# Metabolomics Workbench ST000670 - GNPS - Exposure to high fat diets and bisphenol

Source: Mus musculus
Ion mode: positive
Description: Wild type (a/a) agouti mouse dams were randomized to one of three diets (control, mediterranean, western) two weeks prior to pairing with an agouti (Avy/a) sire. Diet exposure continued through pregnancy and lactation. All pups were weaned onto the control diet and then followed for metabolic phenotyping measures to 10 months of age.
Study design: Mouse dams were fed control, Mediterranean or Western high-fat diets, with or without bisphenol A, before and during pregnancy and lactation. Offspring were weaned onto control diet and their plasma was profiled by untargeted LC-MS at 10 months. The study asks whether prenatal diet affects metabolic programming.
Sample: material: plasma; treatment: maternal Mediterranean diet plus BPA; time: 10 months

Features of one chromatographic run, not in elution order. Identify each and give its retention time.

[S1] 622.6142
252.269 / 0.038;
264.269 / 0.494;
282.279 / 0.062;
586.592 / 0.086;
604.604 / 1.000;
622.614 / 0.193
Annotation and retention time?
Head-group and chain ions give ceramide: Cer 18:1;O2/22:0, C40H79NO3, [M+H]+. tR 8.5 min.
Annotated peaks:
  622.614 C40H80NO3+ (precursor)
  604.604 C40H78NO2+ (loss of H2O)
  586.592 C40H76NO+ (loss of 2 H2O)
  282.279 C18H36NO+
  264.269 C18H34N+

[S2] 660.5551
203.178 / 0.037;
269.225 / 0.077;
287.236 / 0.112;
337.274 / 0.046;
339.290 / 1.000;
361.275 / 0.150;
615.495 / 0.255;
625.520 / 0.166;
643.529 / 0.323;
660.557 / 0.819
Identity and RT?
diacylglycerol; DG 18:1_20:4; C41H70O5; [M+NH4]+. Double-bond positions are not determined. tR 7.7 min.
Annotated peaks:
  660.557 C41H74NO5+ (precursor)
  643.529 C41H71O5+ (loss of NH3)
  625.520 C41H69O4+ (loss of H2O + NH3)
  615.495 C39H67O5+ (loss of C2H7N)
  361.275 C23H37O3+
  339.290 C21H39O3+
  337.274 C21H37O3+
  287.236 C20H31O+
  269.225 C20H29+

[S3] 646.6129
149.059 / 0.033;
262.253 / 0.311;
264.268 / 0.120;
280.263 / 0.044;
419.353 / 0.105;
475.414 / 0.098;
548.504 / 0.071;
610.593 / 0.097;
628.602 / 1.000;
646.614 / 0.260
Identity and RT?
Likely formula C42H79NO3 ([M+H]+, ion C42H80NO3+). tR 8.2 min.
Annotated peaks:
  646.614 C42H80NO3+ (precursor)
  628.602 C42H78NO2+ (loss of H2O)
  610.593 C42H76NO+ (loss of 2 H2O)
  548.504 C35H66NO3+ (loss of C7H14)
  475.414 C31H55O3+
  419.353 C27H47O3+
  280.263 C18H34NO+
  264.268 C18H34N+
  262.253 C18H32N+

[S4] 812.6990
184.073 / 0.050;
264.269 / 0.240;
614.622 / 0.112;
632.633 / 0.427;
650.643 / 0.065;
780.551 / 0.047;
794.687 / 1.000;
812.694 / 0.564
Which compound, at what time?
Likely formula C48H93NO8 ([M+H]+, ion C48H94NO8+). Likely class: Sphingolipids. tR 8.4 min.
Annotated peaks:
  812.694 C48H94NO8+ (precursor)
  794.687 C48H92NO7+ (loss of H2O)
  650.643 C42H84NO3+
  632.633 C42H82NO2+
  614.622 C42H80NO+
  264.269 C18H34N+

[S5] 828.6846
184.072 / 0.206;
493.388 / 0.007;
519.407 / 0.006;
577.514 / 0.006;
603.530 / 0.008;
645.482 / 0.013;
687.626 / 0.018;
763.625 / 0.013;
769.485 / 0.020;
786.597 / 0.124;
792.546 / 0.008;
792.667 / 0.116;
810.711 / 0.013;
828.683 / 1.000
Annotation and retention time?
Level 3: PC O-40:2 | C48H94NO7P | [M+H]+. tR 8.6 min.
Annotated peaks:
  828.683 C48H95NO7P+ (precursor)
  792.667 C48H91NO5P+ (loss of 2 H2O)
  645.482 C36H70O7P+
  184.072 C5H15NO4P+

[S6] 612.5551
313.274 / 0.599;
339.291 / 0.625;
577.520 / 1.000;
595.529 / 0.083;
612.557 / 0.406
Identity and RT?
[M+NH4]+ of DG 16:0_18:1, C37H70O5 (rule-based lipid annotation). tR 8.0 min.
Annotated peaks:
  612.557 C37H74NO5+ (precursor)
  595.529 C37H71O5+ (loss of NH3)
  577.520 C37H69O4+ (loss of H2O + NH3)
  339.291 C21H39O3+
  313.274 C19H37O3+

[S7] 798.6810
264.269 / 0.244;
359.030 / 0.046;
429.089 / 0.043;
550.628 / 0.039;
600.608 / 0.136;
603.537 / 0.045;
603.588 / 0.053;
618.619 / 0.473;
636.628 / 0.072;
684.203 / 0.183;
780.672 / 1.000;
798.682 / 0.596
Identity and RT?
Likely formula C47H91NO8 ([M+H]+, ion C47H92NO8+). Likely class: Sphingolipids. tR 8.1 min.
Annotated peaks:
  798.682 C47H92NO8+ (precursor)
  780.672 C47H90NO7+ (loss of H2O)
  636.628 C41H82NO3+
  618.619 C41H80NO2+
  603.588 C44H75+
  600.608 C41H78NO+
  264.269 C18H34N+

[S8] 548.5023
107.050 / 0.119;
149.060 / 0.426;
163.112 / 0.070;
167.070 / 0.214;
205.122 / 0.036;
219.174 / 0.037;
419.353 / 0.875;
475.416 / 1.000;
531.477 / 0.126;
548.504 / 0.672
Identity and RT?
Ion formula C35H66NO3+; adduct and structure open. Likely class: Fatty Acyls. tR 8.2 min.
Annotated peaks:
  548.504 C35H66NO3+ (precursor)
  531.477 C35H63O3+ (loss of NH3)
  475.416 C31H55O3+ (loss of C4H11N)
  419.353 C27H47O3+
  167.070 C9H11O3+
  163.112 C11H15O+
  149.060 C9H9O2+
  107.050 C7H7O+

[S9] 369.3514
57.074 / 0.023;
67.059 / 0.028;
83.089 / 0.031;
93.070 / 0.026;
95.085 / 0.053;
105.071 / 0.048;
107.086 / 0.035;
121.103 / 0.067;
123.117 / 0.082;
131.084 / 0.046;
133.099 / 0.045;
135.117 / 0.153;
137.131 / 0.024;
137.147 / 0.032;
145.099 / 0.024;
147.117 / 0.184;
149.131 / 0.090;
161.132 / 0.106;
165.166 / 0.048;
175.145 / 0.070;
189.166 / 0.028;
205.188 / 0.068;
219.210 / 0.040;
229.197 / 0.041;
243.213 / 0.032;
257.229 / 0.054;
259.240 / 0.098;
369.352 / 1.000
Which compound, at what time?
Ion formula C27H45+; adduct and structure open. Possibly formed in the source. tR 8.6 min.
Annotated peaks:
  369.352 C27H45+ (precursor)
  259.240 C19H31+
  229.197 C17H25+
  219.210 C16H27+
  161.132 C12H17+
  149.131 C11H17+
  147.117 C11H15+
  137.131 C10H17+
  135.117 C10H15+
  123.117 C9H15+
  107.086 C8H11+
  105.071 C8H9+
  95.085 C7H11+
  93.070 C7H9+

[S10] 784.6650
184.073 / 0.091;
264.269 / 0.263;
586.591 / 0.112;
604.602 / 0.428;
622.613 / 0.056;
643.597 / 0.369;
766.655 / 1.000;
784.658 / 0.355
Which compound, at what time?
Likely formula C46H89NO8 ([M+H]+, ion C46H90NO8+). Likely class: Sphingolipids. tR 8.0 min.
Annotated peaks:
  784.658 C46H90NO8+ (precursor)
  766.655 C46H88NO7+ (loss of H2O)
  622.613 C40H80NO3+
  604.602 C40H78NO2+
  586.591 C40H76NO+
  264.269 C18H34N+

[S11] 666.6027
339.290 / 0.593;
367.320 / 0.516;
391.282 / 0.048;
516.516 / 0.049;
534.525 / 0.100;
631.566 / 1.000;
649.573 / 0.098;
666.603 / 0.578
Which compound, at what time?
Level 3: DG 18:1_20:1 | C41H76O5 | [M+NH4]+. Chain lengths come from the fragments; sn-positions and double-bond positions are open. tR 8.6 min.
Annotated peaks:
  666.603 C41H80NO5+ (precursor)
  649.573 C41H77O5+ (loss of NH3)
  631.566 C41H75O4+ (loss of H2O + NH3)
  534.525 C35H68NO2+
  516.516 C35H66NO+
  367.320 C23H43O3+
  339.290 C21H39O3+

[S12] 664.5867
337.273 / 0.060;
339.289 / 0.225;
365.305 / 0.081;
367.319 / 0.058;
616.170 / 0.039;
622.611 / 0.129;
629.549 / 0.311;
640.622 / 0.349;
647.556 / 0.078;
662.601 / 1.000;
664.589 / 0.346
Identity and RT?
Level 3: DG 38:3 | C41H74O5 | [M+NH4]+. tR 8.3 min.
Annotated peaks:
  664.589 C41H78NO5+ (precursor)
  647.556 C41H75O5+ (loss of NH3)
  629.549 C41H73O4+ (loss of H2O + NH3)
  367.319 C23H43O3+
  365.305 C23H41O3+
  339.289 C21H39O3+
  337.273 C21H37O3+

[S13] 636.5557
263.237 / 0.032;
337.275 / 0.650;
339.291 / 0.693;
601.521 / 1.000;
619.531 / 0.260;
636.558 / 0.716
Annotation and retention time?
Level 3: DG 18:1_18:2 | C39H70O5 | [M+NH4]+. tR 7.7 min.
Annotated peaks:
  636.558 C39H74NO5+ (precursor)
  619.531 C39H71O5+ (loss of NH3)
  601.521 C39H69O4+ (loss of H2O + NH3)
  339.291 C21H39O3+
  337.275 C21H37O3+

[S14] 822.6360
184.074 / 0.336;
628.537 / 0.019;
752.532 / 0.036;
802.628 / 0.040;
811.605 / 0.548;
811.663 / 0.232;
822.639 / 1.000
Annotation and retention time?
Level 3: PC O-40:5 | C48H88NO7P | [M+H]+. tR 7.6 min.
Annotated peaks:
  822.639 C48H89NO7P+ (precursor)
  184.074 C5H15NO4P+

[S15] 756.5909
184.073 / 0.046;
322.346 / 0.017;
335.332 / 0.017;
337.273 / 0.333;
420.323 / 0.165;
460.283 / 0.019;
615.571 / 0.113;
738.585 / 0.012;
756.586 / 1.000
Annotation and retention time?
Ion formula C43H83NO7P+; adduct and structure open. Likely class: Glycerophospholipids. tR 8.0 min.
Annotated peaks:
  756.586 C43H83NO7P+ (precursor)
  615.571 C41H75O3+
  460.283 C23H43NO6P+
  420.323 C22H47NO4P+
  337.273 C21H37O3+
  335.332 C23H43O+
  322.346 C22H44N+
  184.073 C5H15NO4P+

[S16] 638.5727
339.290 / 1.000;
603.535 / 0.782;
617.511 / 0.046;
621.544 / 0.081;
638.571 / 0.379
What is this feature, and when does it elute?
Lipid: DG 18:1_18:1 (C39H72O5, [M+NH4]+). tR 8.1 min.
Annotated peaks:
  638.571 C39H76NO5+ (precursor)
  621.544 C39H73O5+ (loss of NH3)
  603.535 C39H71O4+ (loss of H2O + NH3)
  339.290 C21H39O3+

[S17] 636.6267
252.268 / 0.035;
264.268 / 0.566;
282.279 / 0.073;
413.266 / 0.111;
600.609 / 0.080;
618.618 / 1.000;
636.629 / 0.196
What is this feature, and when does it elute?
Level 3: Cer 18:1;O2/23:0 | C41H81NO3 | [M+H]+. tR 8.7 min.
Annotated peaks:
  636.629 C41H82NO3+ (precursor)
  618.618 C41H80NO2+ (loss of H2O)
  600.609 C41H78NO+ (loss of 2 H2O)
  282.279 C18H36NO+
  264.268 C18H34N+
